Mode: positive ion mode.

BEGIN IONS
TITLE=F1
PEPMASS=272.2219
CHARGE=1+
57.0706 18 C4H9+
71.0862 14 C5H11+
97.0652 2
114.0916 100 C6H12NO+
115.0756 4
132.1020 16 C6H14NO2+
141.1273 4
220.0033 1
272.2221 2 C15H30NO3+ (precursor)
END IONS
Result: Ion C15H30NO3+, likely [M+H]+ of C15H29NO3; structure open. tR 477 s.
Structure candidates for C15H29NO3 [M+H]+, most likely first: 6-(7-methyloctanoylamino)hexanoic acid, CC(C)CCCCCC(=O)NCCCCCC(=O)O, p=0.10; none of these, p=0.90

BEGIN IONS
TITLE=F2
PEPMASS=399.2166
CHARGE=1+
67.8926 5
185.0961 100 C13H13O+
258.1736 6
281.1897 8 C20H25O+
303.3159 12
END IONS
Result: The ion is C24H31O5+. tR 484 s.
Structure candidates for C24H32O6 [M+H-H2O]+, most likely first: Methylprednisolone acetate, CC(=O)OCC(=O)C1(O)CCC2C3CC(C)C4=CC(=O)C=CC4(C)C3C(O)CC21C, p=0.16; none of these, p=0.84

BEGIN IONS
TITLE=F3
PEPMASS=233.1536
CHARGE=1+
105.0699 6 C8H9+
107.0857 6 C8H11+
109.1010 6 C8H13+
119.0857 9 C9H11+
121.0647 7 C8H9O+
121.1011 6 C9H13+
131.0850 6 C10H11+
145.1006 5 C11H13+
147.1170 5 C11H15+
149.0963 8 C10H13O+
156.0903 5
159.0809 15 C11H11O+
159.1165 11 C12H15+
173.0952 6
173.1324 8 C13H17+
177.0931 5
185.0296 6
187.1480 6 C14H19+
215.1408 7
219.0694 5
221.8954 11
233.1537 100 C15H21O2+ (precursor)
END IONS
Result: The ion is C15H21O2+. Class: Prenol lipids. tR 466 s.
Structure candidates for C15H20O2 [M+H]+, most likely first: Isovelleral, CC1(C)CC2C=C(C=O)C3(C=O)CC3(C)C2C1, p=0.37; C=C(C)C1C2OC2C(=O)C2=CCCC(C)C21C, p=0.03; none of these, p=0.60

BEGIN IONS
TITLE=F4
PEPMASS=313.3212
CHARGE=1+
57.0706 8 C4H9+
60.0450 26 C2H6NO+
71.0862 11 C5H11+
72.0450 2
80.0427 1
96.0222 1
130.1592 3
142.1591 84 C9H20N+
167.2188 1
172.1696 100 C10H22NO+
184.1698 4 C11H22NO+
201.1961 2
221.1542 3
295.1700 2
310.7281 1
313.3211 74 C19H41N2O+ (precursor)
END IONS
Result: Ion C19H41N2O+, likely [M+H]+ of C19H40N2O; structure open. Class: Carboxylic acids and derivatives. tR 465 s.
Structure candidates for C19H40N2O [M+H]+, most likely first: CCCCCCCCNCCC(=O)NCCCCCCCC (in silico), p=0.10; none of these, p=0.90

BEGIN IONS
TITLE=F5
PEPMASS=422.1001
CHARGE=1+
74.0971 4
230.0368 2
258.0316 22 C14H9ClNO2+
286.0266 100 C15H9ClNO3+
314.0581 1
318.0526 21 C16H13ClNO4+
346.0837 3
376.0572 5
422.1006 4 C20H21ClNO7+ (precursor)
END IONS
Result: [M+H]+ of C20H20ClNO7: O-Des[2-aminoethyl]-O-carboxymethyl dehydroamlodipine, CCOC(=O)c1c(COCC(=O)O)nc(C)c(C(=O)OC)c1-c1ccccc1Cl. Class: Benzene and substituted derivatives. tR 472 s.
Structure candidates for C20H20ClNO7 [M+H]+, most likely first: O-Des[2-aminoethyl]-O-carboxymethyl dehydroamlodipine, CCOC(=O)c1c(COCC(=O)O)nc(C)c(C(=O)OC)c1-c1ccccc1Cl, p=0.95; none of these, p=0.05

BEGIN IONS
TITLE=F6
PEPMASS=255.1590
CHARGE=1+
57.0705 26 C4H9+
59.0498 3
81.0706 3
83.0860 7 C6H11+
95.0863 11 C7H11+
107.0858 7 C8H11+
109.1015 32 C8H13+
111.0807 9 C7H11O+
119.0860 3
121.1016 4 C9H13+
123.1166 4 C9H15+
125.0964 8 C8H13O+
134.9311 2
135.0806 7 C9H11O+
135.1168 4
137.0962 13 C9H13O+
139.0751 20 C8H11O2+
149.1324 24 C11H17+
151.1479 20 C11H19+
153.0912 6 C9H13O2+
167.1429 16 C11H19O+
175.1486 5 C13H19+
191.1428 6 C13H19O+
193.1584 5 C13H21O+
195.1378 100 C12H19O2+
199.0952 3
209.1330 4
209.1539 2
237.0825 2
END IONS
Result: Ion C14H23O4+, likely [M+H]+ of C14H22O4; structure open. tR 463 s.

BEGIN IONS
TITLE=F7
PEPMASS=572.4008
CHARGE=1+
53.9453 4
56.9651 3
57.0342 4 C3H5O+
59.0498 100 C3H7O+
74.0969 6
89.9247 3
103.0758 11 C5H11O2+
115.0761 4
117.0911 10 C6H13O2+
126.0211 3
131.0704 50 C6H11O3+
216.1746 3
285.8652 4
407.9644 4
END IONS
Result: Ion C27H58NO11+, likely [M+NH4]+ of C27H54O11; structure open. tR 462 s.
Structure candidates for C27H54O11 [M+NH4]+, most likely first: CC(O)COC(C)COC(C)COC(C)COC(C)COC(C)COC(C)COC(C)COC(C)C(=O)O (in silico), p=0.10; CC(O)COC(C)COC(C)COC(C)C(=O)OC(C)COC(C)COC(C)COC(C)COC(C)CO, p=0.08; CC(O)COC(C)COC(C)COC(C)COC(C)COC(C)COC(C)COC(C)COCCC(=O)O, p=0.07; none of these, p=0.75

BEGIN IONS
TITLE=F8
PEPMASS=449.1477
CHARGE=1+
74.0970 6 C4H12N+
86.0606 100 C4H8NO+
156.9795 4 C5H2ClN2O2+
251.9182 4
258.0319 8 C14H9ClNO2+
286.0258 52
303.3288 6
318.0517 12
346.0832 5
364.0934 6
END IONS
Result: Ion C22H26ClN2O6+, likely [M+H]+ of C22H25ClN2O6; structure open. tR 454 s.
Structure candidates for C22H25ClN2O6 [M+H]+, most likely first: CCOC(=O)c1c(COCCNC(C)=O)nc(C)c(C(=O)OC)c1-c1ccccc1Cl (in silico), p=0.20; none of these, p=0.80

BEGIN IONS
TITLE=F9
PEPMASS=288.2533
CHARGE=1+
57.0705 3 C4H9+
58.0658 11 C3H8N+
59.0737 4
60.0814 12 C3H10N+
69.0708 1
71.0735 3
71.0861 1
72.0613 1
72.0654 1
82.0320 1
85.1012 2 C6H13+
86.0540 1
86.0969 40 C5H12N+
100.0759 2 C5H10NO+
130.0867 4 C6H12NO2+
137.0595 1
183.8509 1
203.0707 2
240.1006 1
242.1552 2
261.7255 1
288.2532 100 C16H34NO3+ (precursor)
END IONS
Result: The ion is C16H34NO3+. tR 467 s.

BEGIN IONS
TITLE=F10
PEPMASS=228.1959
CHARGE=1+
55.0550 27 C4H7+
57.0341 3
57.0706 6 C4H9+
67.0549 42 C5H7+
69.0704 23 C5H9+
71.0498 6 C4H7O+
79.0548 4 C6H7+
81.0704 51 C6H9+
83.0860 42 C6H11+
85.0653 9 C5H9O+
91.0545 4 C7H7+
93.0703 11 C7H9+
95.0860 100 C7H11+
97.0652 9 C6H9O+
97.1017 22 C7H13+
99.0807 4
105.0702 4
107.0858 7 C8H11+
109.1016 55 C8H13+
111.0809 7 C7H11O+
119.0855 10 C9H11+
121.1014 3
123.1170 9 C9H15+
125.0961 4
133.1011 14 C10H13+
135.1169 4
137.0959 4
147.1167 7 C11H15+
149.1327 5 C11H17+
151.1115 3
151.1485 6 C11H19+
175.1482 32 C13H19+
193.1588 11 C13H21O+
210.1857 3
211.1678 4
228.1951 5 C13H26NO2+ (precursor)
END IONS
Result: The ion is C13H26NO2+. Class: Fatty Acyls. tR 456 s.

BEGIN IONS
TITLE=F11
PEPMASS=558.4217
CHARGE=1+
57.0342 8 C3H5O+
58.9471 2
59.0498 100 C3H7O+
72.9907 2
74.0973 3
87.0592 2
99.0812 3
117.0911 24 C6H13O2+
175.1333 6 C9H19O3+
217.0556 5 C5H13O9+
217.0811 17
303.3350 5
520.9258 2
END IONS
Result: [M+NH4]+ of C27H56O10: PPG (9), CC(O)COC(C)COC(C)COC(C)COC(C)COC(C)COC(C)COC(C)COC(C)CO. Class: Organooxygen compounds. tR 455 s.
Structure candidates for C27H56O10 [M+NH4]+, most likely first: PPG (9), CC(O)COC(C)COC(C)COC(C)COC(C)COC(C)COC(C)COC(C)COC(C)CO, p=0.95; none of these, p=0.05

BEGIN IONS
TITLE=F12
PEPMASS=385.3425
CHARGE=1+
57.0704 4
71.0862 5 C5H11+
74.0607 7 C3H8NO+
84.0449 5 C4H6NO+
102.0552 7 C4H8NO2+
116.0709 100 C5H10NO2+
214.1564 3
214.1802 97 C12H24NO2+
220.1355 6
233.2377 2
325.3188 5
385.3433 14 C22H45N2O3+ (precursor)
END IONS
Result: Ion C22H45N2O3+, likely [M+H]+ of C22H44N2O3; structure open. Class: Organonitrogen compounds. tR 467 s.

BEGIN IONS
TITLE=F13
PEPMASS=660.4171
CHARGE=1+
59.0499 100 C3H7O+
73.0288 10 C3H5O2+
89.0598 4 C4H9O2+
103.0391 6 C4H7O3+
117.0549 71 C5H9O3+
131.0699 11 C6H11O3+
238.8239 4
520.0245 5
580.8716 5
END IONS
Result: Ion C30H62NO14+, likely [M+NH4]+ of C30H58O14; structure open. Class: Carboxylic acids and derivatives. tR 455 s.
Structure candidates for C30H58O14 [M+NH4]+, most likely first: CCOC(=O)CCOCCOCCOCCOCCOCCOCCOCCOCCOCCOCCC(=O)OC(C)(C)C, p=0.28; CCOC(=O)CCOCCOCCOCCOCCOCCOCCOCCOCCOCCOCCOC1CCCCO1, p=0.06; CC(C)(C)OC(=O)COCCOCCOCCOCCOCCOCCOCCOCCOCCOCC(=O)OC(C)(C)C, p=0.05; none of these, p=0.61

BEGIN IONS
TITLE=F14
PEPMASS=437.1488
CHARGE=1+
74.0969 5
153.0701 8 C12H9+
178.0775 14 C14H10+•
180.0811 35 C13H10N+
187.1457 4
190.0648 26 C14H8N+
192.0679 9
203.0586 11 C8H12ClN2O2+
206.0836 20 C14H10N2+•
207.0916 100 C14H11N2+
223.1257 6
223.1464 10
235.0982 43 C14H11N4+
269.7434 5
END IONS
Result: C22H21ClN6O2, seen as [M+H]+. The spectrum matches Losartan carboxylic acid, CCCCc1nc(Cl)c(C(=O)O)n1Cc1ccc(-c2ccccc2-c2nn[nH]n2)cc1 (MSI level 2). tR 488 s.

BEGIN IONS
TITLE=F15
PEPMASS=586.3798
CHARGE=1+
54.8925 2
55.9844 2
59.0498 100 C3H7O+
74.0970 5
85.0652 3
87.0445 25 C4H7O2+
89.0597 2
103.0758 16 C5H11O2+
117.0912 7 C6H13O2+
131.0704 72 C6H11O3+
149.0958 2
184.0459 2
189.1124 2
303.3195 3
445.9511 2
545.3611 2
END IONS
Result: Ion C27H56NO12+, likely [M+NH4]+ of C27H52O12; structure open. tR 469 s.

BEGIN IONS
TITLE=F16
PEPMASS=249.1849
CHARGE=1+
55.0183 7 C3H3O+
57.0704 13 C4H9+
59.0499 23 C3H7O+
69.0706 7 C5H9+
81.0702 6 C6H9+
83.0493 14 C5H7O+
85.0653 85 C5H9O+
95.0493 7 C6H7O+
95.0858 11 C7H11+
99.0808 64 C6H11O+
105.0332 5 C7H5O+
107.0859 33 C8H11+
109.0651 6 C7H9O+
109.1013 9 C8H13+
111.0807 6 C7H11O+
119.0852 11 C9H11+
121.1013 51 C9H13+
123.0802 18 C8H11O+
123.1167 13 C9H15+
133.1013 20 C10H13+
137.0956 11 C9H13O+
147.1170 21 C11H15+
151.1116 42 C10H15O+
159.0207 6
161.0956 7 C11H13O+
165.1274 100 C11H17O+
173.1314 8
175.1116 9 C12H15O+
189.1277 11 C13H17O+
189.1631 21 C14H21+
191.1426 13 C13H19O+
205.1587 14 C14H21O+
207.1733 8
213.0302 10
231.1738 20 C16H23O+
249.1847 75 C16H25O2+ (precursor)
END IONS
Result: The ion is C16H25O2+. tR 466 s.

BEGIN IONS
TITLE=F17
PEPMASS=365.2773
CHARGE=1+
74.0972 6 C4H12N+
85.0400 5 C3H5N2O+
108.8762 6
126.0528 89 C4H9NNaO2+
240.2318 72 C15H30NO+
262.2141 68 C15H29NNaO+
303.3357 10
307.2721 100 C17H36N2NaO+
365.2777 77 C19H38N2NaO3+ (precursor)
END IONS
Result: [M+Na]+ of C19H38N2O3: Lauramidopropyl betaine, CCCCCCCCCCCC(=O)NCCC[N+](C)(C)CC(=O)[O-], or an isomer much like it. Class: Carboxylic acids and derivatives. tR 461 s.
Structure candidates for C19H38N2O3 [M+Na]+, most likely first: Lauramidopropyl betaine, CCCCCCCCCCCC(=O)NCCC[N+](C)(C)CC(=O)[O-], p=0.94; none of these, p=0.06

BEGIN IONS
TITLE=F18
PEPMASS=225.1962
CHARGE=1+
55.0550 4 C4H7+
61.0404 15
61.9143 1
83.0861 16 C6H11+
95.0861 1
97.9388 1
100.1124 60 C6H14N+
143.1179 16 C7H15N2O+
221.2509 1
225.1960 100 C13H25N2O+ (precursor)
END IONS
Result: [M+H]+ of C13H24N2O: Dicyclohexylurea, O=C(NC1CCCCC1)NC1CCCCC1. Class: Organic carbonic acids and derivatives. tR 474 s.
Structure candidates for C13H24N2O [M+H]+, most likely first: Dicyclohexylurea, O=C(NC1CCCCC1)NC1CCCCC1, p=1.00; none of these, p=0.00

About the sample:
Source given for the study: environmental samples
MS platform: Q Exactive HF
Study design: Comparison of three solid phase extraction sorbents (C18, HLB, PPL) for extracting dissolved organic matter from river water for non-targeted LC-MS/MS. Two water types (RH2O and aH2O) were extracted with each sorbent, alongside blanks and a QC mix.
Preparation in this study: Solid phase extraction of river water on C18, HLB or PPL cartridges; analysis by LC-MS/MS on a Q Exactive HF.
Sample metadata: material: river water dissolved organic matter; extract: PPL solid phase extraction
Title: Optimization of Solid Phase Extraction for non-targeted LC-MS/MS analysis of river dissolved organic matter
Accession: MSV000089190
